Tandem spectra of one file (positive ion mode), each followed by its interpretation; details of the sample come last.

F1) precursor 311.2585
strong (>30%): 311.2584 [C19H35O3+ precursor] 83.0857 [C6H11+] 246.9056 97.1012 [C7H13+]
medium (5-30%): 209.1175 121.1014 [C9H13+] 81.0700 [C6H9+] 237.1115 95.0855 [C7H11+] 93.0699 [C7H9+] 84.9600 97.0646 [C6H9O+] 135.1166 [C10H15+] 270.8687 172.9035 264.9160 190.9157
weak (<5%): 212.0730
Interpretation: Ion formula C19H35O3+; adduct and structure open. Confidence 0.98. Eluted at 13.0 min.

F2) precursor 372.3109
strong (>30%): 291.2321 [C19H31O2+ loss of C2H11NO2] 121.1015 [C9H13+] 135.1167 [C10H15+] 107.0857 [C8H11+] 93.0700 [C7H9+] 81.0702 [C6H9+]
medium (5-30%): 149.1329 [C11H17+] 95.0857 [C7H11+] 147.1173 [C11H15+] 241.1963 [C18H25+] 119.0857 [C9H11+] 79.0544 [C6H7+] 259.2057 [C18H27O+] 109.1015 [C8H13+] 159.1168 [C12H15+] 133.1014 [C10H13+] 323.2583 [C20H35O3+ loss of CH7NO] 163.1485 [C12H19+] 105.0699 [C8H9+] 145.1012 [C11H13+] 173.1328 [C13H17+] 305.2484 [C20H33O2+ loss of CH9NO2] 157.1018 [C12H13+] 175.1485 [C13H19+] 163.1121 [C11H15O+] 83.0857 [C6H11+] 235.1693 161.1335 [C12H17+]
Interpretation: Ion formula C21H42NO4+; adduct and structure open. Confidence 0.99. Eluted at 10.9 min.

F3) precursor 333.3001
strong (>30%): 89.0599 151.0967 [C6H15O4+]
medium (5-30%): 133.0863 81.0701 [C6H9+] 117.0699 85.1014 [C6H13+] 91.0543 [C7H7+] 107.0704 [C4H11O3+] 131.0854
weak (<5%): 139.0754 121.1013 [C9H13+] 119.0855 [C9H11+] 301.2165 171.1169 104.9681 133.1009 [C10H13+] 195.1180 105.0699 185.1328 157.1016 95.0856 101.0603 79.0545 99.0440 129.0546 107.0855 283.2053 93.0700
Interpretation: Likely formula C19H40O4 ([M+H]+, ion C19H41O4+). Likely class: Organooxygen compounds. Confidence 0.97. Eluted at 10.9 min.
Possible structures for C19H40O4 [M+H]+ (probability): 2-[2-(2-tridecoxyethoxy)ethoxy]ethanol, CCCCCCCCCCCCCOCCOCCOCCO: 0.51; other: 0.49

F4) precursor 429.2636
strong (>30%): 429.2637 [C26H37O5+ precursor] 411.2536 [C26H35O4+ loss of H2O]
medium (5-30%): 312.2987 379.2259 397.2354 213.1638 [C16H21+] 348.2622 361.2141 133.1008 [C10H13+] 269.1524 393.2396 119.0854 [C9H11+] 333.2216 [C24H29O+ loss of C2H8O4] 121.1013 [C9H13+] 365.2481 [C25H33O2+ loss of CH2O2 + H2O] 227.1427 [C16H19O+] 311.2946 351.2315 [C24H31O2+ loss of C2H6O3] 81.0700 [C6H9+] 95.0855 [C7H11+] 241.1583 [C17H21O+] 357.2417 123.0803 [C8H11O+] 173.1328 [C13H17+] 197.1321 [C15H17+] 175.1115 [C12H15O+] 109.1011 [C8H13+] 157.1012 [C12H13+]
Interpretation: Ion formula C26H37O5+; adduct and structure open. Confidence 0.91. Eluted at 10.8 min.

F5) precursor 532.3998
strong (>30%): 305.2115 [C19H29O3+] 91.0543 [C7H7+]
medium (5-30%): 81.0703 [C6H9+] 133.1012 [C10H13+] 79.0544 [C6H7+] 210.1853 [C13H24NO+] 93.0700 [C7H9+] 105.0699 [C8H9+] 107.0856 [C8H11+] 119.0855 [C9H11+] 95.0856 [C7H11+] 121.1012 [C9H13+] 228.1964 [C13H26NO2+] 147.1165 [C11H15+] 313.2125 109.1013 [C8H13+] 145.1005 [C11H13+] 171.1173 [C13H15+] 213.1634 [C16H21+] 117.0701 [C9H9+] 159.1164 [C12H15+] 231.1741 [C16H23O+]
weak (<5%): 131.0857 [C10H11+] 137.0958 [C9H13O+] 313.1750 478.5803 399.6567 123.0802 [C8H11O+]
Interpretation: Precursor ion composition C32H54NO5+; no structure assigned. Eluted at 11.0 min.

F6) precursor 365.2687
strong (>30%): 333.2426 [C21H33O3+ loss of CH4O]
medium (5-30%): 177.1275 [C12H17O+] 135.0805 [C9H11O+] 137.0962 [C9H13O+] 93.0700 [C7H9+] 109.0648 [C7H9O+] 107.0855 [C8H11+] 95.0858 [C7H11+] 133.1013 [C10H13+] 149.0961 [C10H13O+] 109.1013 [C8H13+]
weak (<5%): 151.1115 [C10H15O+] 301.2167 [C20H29O2+ loss of C2H8O2] 119.0856 [C9H11+] 81.0702 [C6H9+] 123.0804 191.1434 91.0542 121.1012 277.1790 165.1274 179.1432 97.0648
Interpretation: Ion formula C22H37O4+; adduct and structure open. Confidence 1.00. Eluted at 10.9 min.

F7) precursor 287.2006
strong (>30%): 287.2006 [C19H27O2+ precursor] 191.1431 [C13H19O+ loss of C6H8O]
medium (5-30%): 123.0805 [C8H11O+] 181.1227 [C11H17O2+] 135.1170 [C10H15+] 95.0854 [C7H11+] 135.0806 [C9H11O+] 163.1117 [C11H15O+] 121.1011 [C9H13+]
weak (<5%): 145.1014 [C11H13+] 107.0854 [C8H11+] 157.1010 [C12H13+] 269.1895 [C19H25O+ loss of H2O] 205.1587 [C14H21O+ loss of C5H6O] 171.1169 [C13H15+] 95.0491 [C6H7O+] 109.1010 [C8H13+] 81.0699 [C6H9+] 93.0700 [C7H9+] 227.1796 [C17H23+ loss of C2H4O2] 173.1321 [C13H17+] 199.1117 [C14H15O+ loss of C5H12O] 159.1169 [C12H15+] 149.0961 [C10H13O+] 217.1217 [C14H17O2+ loss of C5H10] 149.0596 [C9H9O2+] 133.1008 [C10H13+] 105.0697 [C8H9+]
Interpretation: Ion formula C19H27O2+; adduct and structure open. Confidence 1.00. Eluted at 10.8 min.

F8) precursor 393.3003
strong (>30%): 361.2742 [C23H37O3+ loss of CH4O]
medium (5-30%): 177.1277 [C12H17O+] 135.0806 [C9H11O+] 87.0442 [C4H7O2+] 107.0857 [C8H11+] 81.0701 [C6H9+] 191.1432 [C13H19O+] 147.1171 [C11H15+] 121.1015 [C9H13+] 93.0701 [C7H9+] 329.2469
weak (<5%): 165.1276 [C11H17O+] 95.0856 [C7H11+] 209.1540 [C13H21O2+] 119.0859 [C9H11+] 109.0649 [C7H9O+] 179.1432 [C12H19O+] 165.0911 123.0806 135.1167 305.2118 181.1588 133.1013 101.0962 149.1329 159.1171 91.0543 97.0648
Interpretation: Ion formula C24H41O4+; adduct and structure open. Confidence 0.99. Eluted at 11.2 min.

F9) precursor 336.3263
strong (>30%): 95.0857 [C7H11+] 81.0701 [C6H9+] 319.3000 [C22H39O+ loss of NH3] 83.0858 [C6H11+] 109.1014 [C8H13+] 97.1013 [C7H13+] 301.2895 [C22H37+ loss of H2O + NH3] 121.1015 [C9H13+] 123.1172 [C9H15+]
medium (5-30%): 133.1008 [C10H13+] 135.1167 [C10H15+] 93.0702 [C7H9+] 147.1168 [C11H15+] 107.0856 [C8H11+] 161.1327 [C12H17+] 119.0857 [C9H11+] 114.0914 [C6H12NO+] 336.3272 [C22H42NO+ precursor] 149.1327 [C11H17+] 111.1167 [C8H15+] 79.0546 [C6H7+] 151.0962 105.0700 [C8H9+] 91.0544 [C7H7+] 137.1329 [C10H17+] 100.0757 [C5H10NO+] 89.0597 128.1071 [C7H14NO+]
Interpretation: Likely formula C22H41NO ([M+H]+, ion C22H42NO+). Confidence 0.95. Eluted at 11.9 min.

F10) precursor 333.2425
strong (>30%): 89.0598 85.1014 [C6H13+] 151.0965
medium (5-30%): 333.2420 [C21H33O3+ precursor] 133.0864 99.0442 [C5H7O2+] 117.0908 [C6H13O2+] 177.1276 [C12H17O+] 135.0805 [C9H11O+] 131.0705 [C6H11O3+] 149.0963 [C10H13O+] 93.0700 [C7H9+] 81.0699 [C6H9+] 95.0856 [C7H11+] 301.2166 [C20H29O2+ loss of CH4O] 91.0546 [C7H7+] 109.0652 [C7H9O+] 143.0852 [C11H11+] 117.0701 [C9H9+] 145.1015 [C11H13+] 131.0855 [C10H11+] 107.0858 [C8H11+] 119.0857 [C9H11+] 201.1266 159.1167 [C12H15+]
weak (<5%): 157.1019 [C12H13+] 99.1169 [C7H15+] 83.0859 [C6H11+]
Interpretation: Ion formula C21H33O3+; adduct and structure open. Confidence 1.00. Eluted at 10.9 min.

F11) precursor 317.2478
strong (>30%): 317.2474 [C21H33O2+ precursor] 81.0701 [C6H9+] 133.1014 [C10H13+]
medium (5-30%): 285.2218 [C20H29O+ loss of CH4O] 95.0857 [C7H11+] 161.1328 [C12H17+] 147.1166 [C11H15+] 119.0859 [C9H11+] 121.1011 [C9H13+] 109.1015 [C8H13+] 267.2118 [C20H27+ loss of CH6O2] 105.0700 [C8H9+] 91.0543 [C7H7+] 175.1483 [C13H19+] 107.0856 [C8H11+] 135.1166 [C10H15+] 93.0698 [C7H9+] 201.1644 [C15H21+] 145.1010 [C11H13+] 131.0856 [C10H11+] 149.0963 [C10H13O+] 149.1327 [C11H17+] 197.1326 313.2817 79.0545 [C6H7+] 173.1326 [C13H17+] 185.1324 [C14H17+] 123.1168 [C9H15+]
Interpretation: Ion formula C21H33O2+; adduct and structure open. Confidence 1.00. Eluted at 11.1 min.

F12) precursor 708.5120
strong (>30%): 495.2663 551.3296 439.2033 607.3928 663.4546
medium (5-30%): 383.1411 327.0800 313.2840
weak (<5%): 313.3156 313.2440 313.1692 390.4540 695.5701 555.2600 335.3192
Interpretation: No annotation. Eluted at 11.6 min.

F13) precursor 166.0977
strong (>30%): 124.0871 [C6H10N3+ loss of C2H2O] 125.0823
medium (5-30%): 166.0977 [C8H12N3O+ precursor] 125.0713 [C6H9N2O+ loss of C2H3N] 149.0823
Interpretation: Likely formula C8H11N3O ([M+H]+, ion C8H12N3O+). Likely class: Organonitrogen compounds. Confidence 0.99. Eluted at 12.0 min.
Possible structures for C8H11N3O [M+H]+ (probability): N-(2,5-dimethylpyrimidin-4-yl)acetamide, CC(=O)Nc1nc(C)ncc1C (in silico): 0.08; N-(2,6-dimethylpyrimidin-4-yl)acetamide, CC(=O)Nc1cc(C)nc(C)n1 (in silico): 0.06; N-(4,6-dimethylpyrimidin-2-yl)acetamide, CC(=O)Nc1nc(C)cc(C)n1: 0.06; other: 0.80

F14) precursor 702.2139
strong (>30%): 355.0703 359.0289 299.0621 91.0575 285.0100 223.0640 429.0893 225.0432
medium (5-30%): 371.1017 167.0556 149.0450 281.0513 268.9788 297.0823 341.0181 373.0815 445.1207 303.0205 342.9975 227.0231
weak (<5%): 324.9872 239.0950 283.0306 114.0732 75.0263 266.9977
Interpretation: Not annotated. Eluted at 11.8 min.

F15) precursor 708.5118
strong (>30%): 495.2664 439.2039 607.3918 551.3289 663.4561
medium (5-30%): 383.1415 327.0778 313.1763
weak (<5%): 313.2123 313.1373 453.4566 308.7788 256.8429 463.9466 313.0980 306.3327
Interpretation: No confident match or formula. Eluted at 11.7 min.

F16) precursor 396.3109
strong (>30%): 131.0856 [C10H11+] 117.0700 [C9H9+] 145.1013 [C11H13+] 91.0543 [C7H7+] 119.0857 [C9H11+] 159.1171 [C12H15+] 121.1013 [C9H13+] 183.1170 [C14H15+] 93.0700 [C7H9+] 105.0700 [C8H9+] 95.0857 [C7H11+] 81.0701 [C6H9+] 315.2320 [C21H31O2+ loss of C2H11NO2] 133.1012 [C10H13+] 173.1326 [C13H17+] 79.0545 [C6H7+] 265.1956 [C20H25+] 195.1169 [C15H15+] 107.0854 [C8H11+] 157.1015 [C12H13+] 129.0700 [C10H9+] 143.0857 [C11H11+] 147.1172 [C11H15+] 171.1169 [C13H15+] 185.1328 [C14H17+] 141.0700 [C11H9+]
medium (5-30%): 199.1483 [C15H19+] 187.1487 [C14H19+]
Interpretation: Ion formula C23H42NO4+; adduct and structure open. Confidence 0.99. Eluted at 10.8 min.

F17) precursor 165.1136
strong (>30%): 83.0606 [C4H7N2+ loss of C4H6N2] 124.0871 [C6H10N3+ loss of C2H3N] 165.1138 [C8H13N4+ precursor] 148.0871 [C8H10N3+ loss of NH3] 107.0605 [C6H7N2+ loss of C2H6N2]
weak (<5%): 123.0919
Interpretation: Ion formula C8H13N4+; adduct and structure open. Confidence 1.00. Eluted at 13.0 min.

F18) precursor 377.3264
strong (>30%): 89.0599 195.1229 [C8H19O5+] 133.0861
medium (5-30%): 321.1263 123.0804 [C8H11O+] 151.0967 [C6H15O4+]
weak (<5%): 107.0856 [C8H11+] 145.1009 [C11H13+] 107.0705 [C4H11O3+] 147.1170 85.1015 167.0683 345.2470 109.1013 81.0700 204.0506 79.0546
Interpretation: Likely formula C21H44O5 ([M+H]+, ion C21H45O5+). Confidence 0.95. Eluted at 10.9 min.
Possible structures for C21H44O5 [M+H]+ (probability): 2-[2-[2-(2-tridecoxyethoxy)ethoxy]ethoxy]ethanol, CCCCCCCCCCCCCOCCOCCOCCOCCO: 0.46; 2-[2-[2-[2-(11-methyldodecoxy)ethoxy]ethoxy]ethoxy]ethanol, CC(C)CCCCCCCCCCOCCOCCOCCOCCO: 0.03; other: 0.51

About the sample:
Source given for the study: Ocean Environmental Samples
MS platform: Q Exactive
Study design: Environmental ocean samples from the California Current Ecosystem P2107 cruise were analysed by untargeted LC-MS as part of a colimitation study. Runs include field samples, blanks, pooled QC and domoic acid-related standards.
Sample: method: Q Exactive
Dataset: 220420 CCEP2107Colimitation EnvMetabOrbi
